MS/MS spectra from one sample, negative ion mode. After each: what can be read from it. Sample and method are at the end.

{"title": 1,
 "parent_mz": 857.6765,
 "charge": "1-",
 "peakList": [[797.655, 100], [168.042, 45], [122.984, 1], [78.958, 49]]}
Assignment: Lipid SM 42:2;O2 (C47H93N2O6P, [M+HCOO]-); chains and positions are not fixed. (p = 1.00). RT 6.6 min. Energy setting: 30.
Assigned peaks: 797.655 C46H90N2O6P-; 168.042 C4H11NO4P-

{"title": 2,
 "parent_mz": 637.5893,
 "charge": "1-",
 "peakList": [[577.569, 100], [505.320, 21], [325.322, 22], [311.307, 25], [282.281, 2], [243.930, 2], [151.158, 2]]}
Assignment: Ion formula C39H77N2O4-; adduct and structure open. Likely class: Fatty Acyls. (p = 0.99). RT 6.6 min. Energy setting: 30.
Assigned peaks: 577.569 C37H73N2O2-; 325.322 C20H41N2O-; 311.307 C19H39N2O-

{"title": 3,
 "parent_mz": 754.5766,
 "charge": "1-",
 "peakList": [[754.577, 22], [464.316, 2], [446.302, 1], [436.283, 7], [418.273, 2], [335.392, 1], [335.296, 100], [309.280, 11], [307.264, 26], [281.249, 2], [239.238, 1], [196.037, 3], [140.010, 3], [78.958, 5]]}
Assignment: C43H81NO7P-; most likely C43H82NO7P as [M-H]-. No structure assigned. Likely class: Glycerophospholipids. (p = 0.98). RT 6.6 min. Energy setting: 30.
Assigned peaks: 754.577 C43H81NO7P- (precursor); 436.283 C21H43NO6P-; 335.296 C22H39O2-; 309.280 C20H37O2-; 307.264 C20H35O2-

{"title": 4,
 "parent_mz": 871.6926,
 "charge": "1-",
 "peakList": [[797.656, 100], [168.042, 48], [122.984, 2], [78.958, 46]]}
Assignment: C49H96N2O8P-; most likely C47H93N2O6P as [M+CH3COO]-. No structure assigned. Likely class: Sphingolipids. (p = 0.99). RT 6.6 min. Energy setting: 30.
Assigned peaks: 797.656 C46H90N2O6P-; 168.042 C4H11NO4P-

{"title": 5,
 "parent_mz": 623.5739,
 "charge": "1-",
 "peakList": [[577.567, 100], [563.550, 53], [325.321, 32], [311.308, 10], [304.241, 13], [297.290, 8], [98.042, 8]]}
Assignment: Ion formula C38H75N2O4-; adduct and structure open. Likely class: Fatty Acyls. (p = 1.00). RT 6.6 min. Energy setting: 30.
Assigned peaks: 577.567 C37H73N2O2-; 304.241 C20H32O2-•; 297.290 C18H37N2O-

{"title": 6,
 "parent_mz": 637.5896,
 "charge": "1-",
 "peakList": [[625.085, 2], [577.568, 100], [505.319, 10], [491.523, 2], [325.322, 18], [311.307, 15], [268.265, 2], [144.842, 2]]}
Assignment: Ion formula C39H77N2O4-; adduct and structure open. Likely class: Fatty Acyls. (p = 0.99). RT 6.6 min. Energy setting: 30.
Assigned peaks: 577.568 C37H73N2O2-; 325.322 C20H41N2O-; 311.307 C19H39N2O-

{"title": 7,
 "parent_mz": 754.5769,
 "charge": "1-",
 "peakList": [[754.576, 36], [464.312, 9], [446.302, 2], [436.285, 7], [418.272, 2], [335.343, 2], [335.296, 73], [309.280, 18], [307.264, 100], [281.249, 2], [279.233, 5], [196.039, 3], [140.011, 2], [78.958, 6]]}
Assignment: C43H81NO7P-; most likely C43H82NO7P as [M-H]-. No structure assigned. Likely class: Glycerophospholipids. (p = 0.98). RT 6.6 min. Energy setting: 30.
Assigned peaks: 754.576 C43H81NO7P- (precursor); 335.296 C22H39O2-; 309.280 C20H37O2-; 307.264 C20H35O2-; 279.233 C18H31O2-

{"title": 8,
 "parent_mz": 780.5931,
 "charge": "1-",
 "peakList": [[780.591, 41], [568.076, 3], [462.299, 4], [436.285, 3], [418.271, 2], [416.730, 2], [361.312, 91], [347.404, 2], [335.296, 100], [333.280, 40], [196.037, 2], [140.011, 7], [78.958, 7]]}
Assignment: C45H83NO7P-; most likely C45H84NO7P as [M-H]-. No structure assigned. Likely class: Glycerophospholipids. (p = 0.97). RT 6.7 min. Energy setting: 30.
Assigned peaks: 780.591 C45H83NO7P- (precursor); 361.312 C24H41O2-; 335.296 C22H39O2-; 333.280 C22H37O2-

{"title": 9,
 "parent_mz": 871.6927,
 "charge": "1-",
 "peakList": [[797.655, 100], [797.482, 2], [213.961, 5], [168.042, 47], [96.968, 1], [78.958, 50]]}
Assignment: C49H96N2O8P-; most likely C47H93N2O6P as [M+CH3COO]-. No structure assigned. Likely class: Sphingolipids. (p = 0.99). RT 6.7 min. Energy setting: 30.
Assigned peaks: 797.655 C46H90N2O6P-; 168.042 C4H11NO4P-

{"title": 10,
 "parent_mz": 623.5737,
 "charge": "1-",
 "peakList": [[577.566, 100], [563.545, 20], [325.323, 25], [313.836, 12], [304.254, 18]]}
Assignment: Ion formula C38H75N2O4-; adduct and structure open. (p = 0.99). RT 6.7 min. Energy setting: 30.
Assigned peaks: 577.566 C37H73N2O2-; 325.323 C20H41N2O-

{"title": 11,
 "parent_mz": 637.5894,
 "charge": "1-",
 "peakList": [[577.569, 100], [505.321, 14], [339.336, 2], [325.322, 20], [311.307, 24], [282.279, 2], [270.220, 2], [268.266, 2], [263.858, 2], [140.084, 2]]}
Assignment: Ion formula C39H77N2O4-; adduct and structure open. Likely class: Fatty Acyls. (p = 0.99). RT 6.7 min. Energy setting: 30.
Assigned peaks: 577.569 C37H73N2O2-; 325.322 C20H41N2O-; 311.307 C19H39N2O-

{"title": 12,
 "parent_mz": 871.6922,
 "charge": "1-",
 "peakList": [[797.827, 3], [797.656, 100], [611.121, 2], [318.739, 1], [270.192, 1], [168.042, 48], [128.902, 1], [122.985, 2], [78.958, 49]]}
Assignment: C49H96N2O8P-; most likely C47H93N2O6P as [M+CH3COO]-. No structure assigned. Likely class: Sphingolipids. (p = 0.99). RT 6.7 min. Energy setting: 30.
Assigned peaks: 797.656 C46H90N2O6P-; 168.042 C4H11NO4P-

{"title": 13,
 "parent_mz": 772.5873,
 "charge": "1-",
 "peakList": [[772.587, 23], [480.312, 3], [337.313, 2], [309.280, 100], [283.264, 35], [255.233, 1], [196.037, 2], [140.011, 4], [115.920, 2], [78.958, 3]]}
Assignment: [M-H]- of PE 18:0_20:1, C43H84NO8P (rule-based lipid annotation). Chain lengths come from the fragments; sn-positions and double-bond positions are open. RT 6.7 min. Energy setting: 30.
Assigned peaks: 772.587 C43H83NO8P- (precursor); 309.280 C20H37O2-; 283.264 C18H35O2-

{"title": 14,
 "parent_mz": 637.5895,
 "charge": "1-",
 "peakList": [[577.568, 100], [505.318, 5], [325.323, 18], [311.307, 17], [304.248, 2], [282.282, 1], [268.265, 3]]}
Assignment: Ion formula C39H77N2O4-; adduct and structure open. Likely class: Fatty Acyls. (p = 0.99). RT 6.7 min. Energy setting: 30.
Assigned peaks: 577.568 C37H73N2O2-; 325.323 C20H41N2O-; 311.307 C19H39N2O-

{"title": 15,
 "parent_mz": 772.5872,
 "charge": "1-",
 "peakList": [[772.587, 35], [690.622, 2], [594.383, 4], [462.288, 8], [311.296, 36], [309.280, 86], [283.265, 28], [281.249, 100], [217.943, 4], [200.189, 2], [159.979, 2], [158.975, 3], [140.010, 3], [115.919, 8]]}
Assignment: Lipid: PE 38:1 (C43H84NO8P, [M-H]-). Only the total of carbons and double bonds is known. RT 6.8 min. Energy setting: 30.
Assigned peaks: 772.587 C43H83NO8P- (precursor); 311.296 C20H39O2-; 309.280 C20H37O2-; 283.265 C18H35O2-; 281.249 C18H33O2-

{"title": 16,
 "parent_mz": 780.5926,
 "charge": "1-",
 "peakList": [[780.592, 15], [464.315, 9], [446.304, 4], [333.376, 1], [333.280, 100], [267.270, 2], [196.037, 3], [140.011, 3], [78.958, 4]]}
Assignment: C45H83NO7P-; most likely C45H84NO7P as [M-H]-. No structure assigned. Likely class: Glycerophospholipids. (p = 0.99). RT 6.8 min. Energy setting: 30.
Assigned peaks: 780.592 C45H83NO7P- (precursor); 464.315 C23H47NO6P-; 333.280 C22H37O2-

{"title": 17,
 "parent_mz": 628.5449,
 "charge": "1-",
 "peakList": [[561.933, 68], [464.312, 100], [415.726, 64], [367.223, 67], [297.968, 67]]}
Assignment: Not annotated. RT 6.9 min. Energy setting: 30.

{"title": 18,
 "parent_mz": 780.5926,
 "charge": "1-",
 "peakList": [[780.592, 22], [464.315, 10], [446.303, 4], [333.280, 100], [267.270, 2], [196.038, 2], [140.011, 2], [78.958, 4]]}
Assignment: C45H83NO7P-; most likely C45H84NO7P as [M-H]-. No structure assigned. Likely class: Glycerophospholipids. (p = 0.99). RT 6.9 min. Energy setting: 30.
Assigned peaks: 780.592 C45H83NO7P- (precursor); 464.315 C23H47NO6P-; 333.280 C22H37O2-

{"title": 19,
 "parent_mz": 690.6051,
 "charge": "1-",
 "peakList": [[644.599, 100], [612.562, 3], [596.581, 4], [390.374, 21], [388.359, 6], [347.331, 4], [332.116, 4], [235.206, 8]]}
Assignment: Ion formula C43H80NO5-; adduct and structure open. (p = 1.00). RT 6.9 min. Energy setting: 30.
Assigned peaks: 644.599 C42H78NO3-; 390.374 C26H48NO-; 388.359 C26H46NO-; 347.331 C24H43O-

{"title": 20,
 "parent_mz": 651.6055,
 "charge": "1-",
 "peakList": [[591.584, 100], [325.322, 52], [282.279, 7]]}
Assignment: C40H79N2O4-; most likely C38H76N2O2 as [M+CH3COO]-. No structure assigned. Likely class: Fatty Acyls. (p = 0.98). RT 7.0 min. Energy setting: 30.
Assigned peaks: 591.584 C38H75N2O2-; 325.322 C20H41N2O-; 282.279 C18H36NO-
Possible structures for C38H76N2O2 [M+CH3COO]- (probability): 0.46 CCCCCCCCCCCCCCCCCC(=O)NCCNC(=O)CCCCCCCCCCCCCCCCC; 0.04 CCCCCCCCCCCCCCCC(C)C(=O)NCCNC(=O)C(C)CCCCCCCCCCCCCCC; 0.50 something else

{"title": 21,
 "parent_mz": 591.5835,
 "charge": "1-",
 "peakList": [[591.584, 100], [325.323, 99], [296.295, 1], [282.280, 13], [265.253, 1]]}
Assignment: C38H75N2O2-; most likely C38H76N2O2 as [M-H]-. No structure assigned. (p = 0.99). RT 7.0 min. Energy setting: 30.
Assigned peaks: 591.584 C38H75N2O2- (precursor); 325.323 C20H41N2O-; 282.280 C18H36NO-
Possible structures for C38H76N2O2 [M-H]- (probability): 0.46 CCCCCCCCCCCCCCCCCC(=O)NCCNC(=O)CCCCCCCCCCCCCCCCC; 0.54 something else

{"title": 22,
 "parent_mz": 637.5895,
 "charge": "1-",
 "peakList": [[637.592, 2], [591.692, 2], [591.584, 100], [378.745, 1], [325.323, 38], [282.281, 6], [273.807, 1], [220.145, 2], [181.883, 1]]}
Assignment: Ion formula C39H77N2O4-; adduct and structure open. (p = 1.00). RT 7.1 min. Energy setting: 30.
Assigned peaks: 637.592 C39H77N2O4- (precursor); 591.584 C38H75N2O2-; 325.323 C20H41N2O-; 282.281 C18H36NO-

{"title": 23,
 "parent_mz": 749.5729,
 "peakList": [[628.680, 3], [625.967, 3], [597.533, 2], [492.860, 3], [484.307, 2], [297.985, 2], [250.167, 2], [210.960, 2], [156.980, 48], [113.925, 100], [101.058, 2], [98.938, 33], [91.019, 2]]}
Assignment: Unassigned. RT 7.1 min. Energy setting: 30.

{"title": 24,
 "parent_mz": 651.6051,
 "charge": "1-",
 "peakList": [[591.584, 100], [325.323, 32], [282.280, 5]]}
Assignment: C40H79N2O4-; most likely C38H76N2O2 as [M+CH3COO]-. No structure assigned. Likely class: Fatty Acyls. (p = 0.98). RT 7.1 min. Energy setting: 30.
Assigned peaks: 591.584 C38H75N2O2-; 325.323 C20H41N2O-; 282.280 C18H36NO-
Possible structures for C38H76N2O2 [M+CH3COO]- (probability): 0.46 CCCCCCCCCCCCCCCCCC(=O)NCCNC(=O)CCCCCCCCCCCCCCCCC; 0.04 CCCCCCCCCCCCCCCC(C)C(=O)NCCNC(=O)C(C)CCCCCCCCCCCCCCC; 0.50 something else

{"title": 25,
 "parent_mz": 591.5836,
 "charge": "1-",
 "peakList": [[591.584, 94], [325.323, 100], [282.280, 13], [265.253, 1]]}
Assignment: C38H75N2O2-; most likely C38H76N2O2 as [M-H]-. No structure assigned. (p = 0.99). RT 7.1 min. Energy setting: 30.
Assigned peaks: 591.584 C38H75N2O2- (precursor); 325.323 C20H41N2O-; 282.280 C18H36NO-
Possible structures for C38H76N2O2 [M-H]- (probability): 0.46 CCCCCCCCCCCCCCCCCC(=O)NCCNC(=O)CCCCCCCCCCCCCCCCC; 0.54 something else

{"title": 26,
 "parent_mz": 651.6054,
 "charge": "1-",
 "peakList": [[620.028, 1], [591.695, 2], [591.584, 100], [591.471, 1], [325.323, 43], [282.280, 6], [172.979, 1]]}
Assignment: Ion formula C40H79N2O4-; adduct and structure open. Likely class: Fatty Acyls. (p = 1.00). RT 7.1 min. Energy setting: 30.
Assigned peaks: 591.584 C38H75N2O2-; 325.323 C20H41N2O-; 282.280 C18H36NO-

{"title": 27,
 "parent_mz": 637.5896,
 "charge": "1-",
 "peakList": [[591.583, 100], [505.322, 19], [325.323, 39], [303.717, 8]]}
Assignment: Ion formula C39H77N2O4-; adduct and structure open. (p = 1.00). RT 7.1 min. Energy setting: 30.
Assigned peaks: 591.583 C38H75N2O2-; 325.323 C20H41N2O-

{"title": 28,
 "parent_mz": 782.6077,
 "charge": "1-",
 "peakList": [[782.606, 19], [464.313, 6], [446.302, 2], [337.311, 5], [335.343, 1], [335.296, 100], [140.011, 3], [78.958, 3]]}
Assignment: C45H85NO7P-; most likely C45H86NO7P as [M-H]-. No structure assigned. Likely class: Glycerophospholipids. (p = 0.99). RT 7.2 min. Energy setting: 30.
Assigned peaks: 782.606 C45H85NO7P- (precursor); 464.313 C23H47NO6P-; 337.311 C22H41O2-; 335.296 C22H39O2-

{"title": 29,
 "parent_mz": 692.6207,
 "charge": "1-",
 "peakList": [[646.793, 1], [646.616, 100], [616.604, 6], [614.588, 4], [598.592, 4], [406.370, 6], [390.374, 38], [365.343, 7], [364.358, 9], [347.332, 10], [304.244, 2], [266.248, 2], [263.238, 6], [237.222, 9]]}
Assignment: Ion formula C43H82NO5-; adduct and structure open. (p = 1.00). RT 7.4 min. Energy setting: 30.
Assigned peaks: 646.616 C42H80NO3-; 616.604 C41H78NO2-; 614.588 C41H76NO2-; 598.592 C41H76NO-; 390.374 C26H48NO-; 365.343 C24H45O2-; 364.358 C24H46NO-; 347.332 C24H43O-; 263.238 C18H31O-; 237.222 C16H29O-

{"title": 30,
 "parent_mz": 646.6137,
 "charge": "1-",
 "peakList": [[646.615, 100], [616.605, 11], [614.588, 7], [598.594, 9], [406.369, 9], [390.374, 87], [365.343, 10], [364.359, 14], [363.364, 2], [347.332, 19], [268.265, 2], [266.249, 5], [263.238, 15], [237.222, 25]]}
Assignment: Ion formula C42H80NO3-; adduct and structure open. (p = 1.00). RT 7.4 min. Energy setting: 30.
Assigned peaks: 646.615 C42H80NO3- (precursor); 616.605 C41H78NO2-; 614.588 C41H76NO2-; 598.594 C41H76NO-; 406.369 C26H48NO2-; 390.374 C26H48NO-; 365.343 C24H45O2-; 364.359 C24H46NO-; 347.332 C24H43O-; 266.249 C17H32NO-; 263.238 C18H31O-; 237.222 C16H29O-

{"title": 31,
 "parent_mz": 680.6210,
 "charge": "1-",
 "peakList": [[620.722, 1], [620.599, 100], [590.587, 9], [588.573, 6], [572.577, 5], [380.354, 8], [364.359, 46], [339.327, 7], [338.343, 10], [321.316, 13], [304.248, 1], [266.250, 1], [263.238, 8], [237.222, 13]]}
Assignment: C42H82NO5-; most likely C40H79NO3 as [M+CH3COO]-. No structure assigned. Likely class: Sphingolipids. (p = 1.00). RT 7.5 min. Energy setting: 30.
Assigned peaks: 620.599 C40H78NO3-; 590.587 C39H76NO2-; 588.573 C39H74NO2-; 572.577 C39H74NO-; 380.354 C24H46NO2-; 364.359 C24H46NO-; 339.327 C22H43O2-; 338.343 C22H44NO-; 321.316 C22H41O-; 263.238 C18H31O-; 237.222 C16H29O-

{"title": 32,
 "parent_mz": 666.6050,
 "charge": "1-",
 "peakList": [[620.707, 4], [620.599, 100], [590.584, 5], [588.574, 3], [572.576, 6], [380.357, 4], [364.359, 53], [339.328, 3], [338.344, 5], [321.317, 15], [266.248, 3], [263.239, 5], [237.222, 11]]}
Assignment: Ion formula C41H80NO5-; adduct and structure open. (p = 1.00). RT 7.5 min. Energy setting: 30.
Assigned peaks: 620.599 C40H78NO3-; 572.576 C39H74NO-; 364.359 C24H46NO-; 321.317 C22H41O-; 237.222 C16H29O-

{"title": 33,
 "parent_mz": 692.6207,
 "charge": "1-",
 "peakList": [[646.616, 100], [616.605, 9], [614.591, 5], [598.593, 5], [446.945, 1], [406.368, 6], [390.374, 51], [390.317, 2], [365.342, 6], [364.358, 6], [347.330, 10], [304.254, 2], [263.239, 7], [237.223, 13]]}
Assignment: Ion formula C43H82NO5-; adduct and structure open. Likely class: Sphingolipids. (p = 1.00). RT 7.5 min. Energy setting: 30.
Assigned peaks: 646.616 C42H80NO3-; 598.593 C41H76NO-; 406.368 C26H48NO2-; 390.374 C26H48NO-; 365.342 C24H45O2-; 364.358 C24H46NO-; 263.239 C18H31O-; 237.223 C16H29O-

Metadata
Sample origin: Homo sapiens
Mass spectrometer: Thermo Q Exactive HF hybrid Orbitrap
Preparation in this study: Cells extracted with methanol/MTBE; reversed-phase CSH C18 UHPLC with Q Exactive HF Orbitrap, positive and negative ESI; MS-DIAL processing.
Mass range: lowmz
Treatment: fatty acid supplementation
Method: reversed phase C18, negative mode
Time: 6 days
Genotype: HADHA mutant
Material: iPSC-derived cardiomyocytes
Dataset: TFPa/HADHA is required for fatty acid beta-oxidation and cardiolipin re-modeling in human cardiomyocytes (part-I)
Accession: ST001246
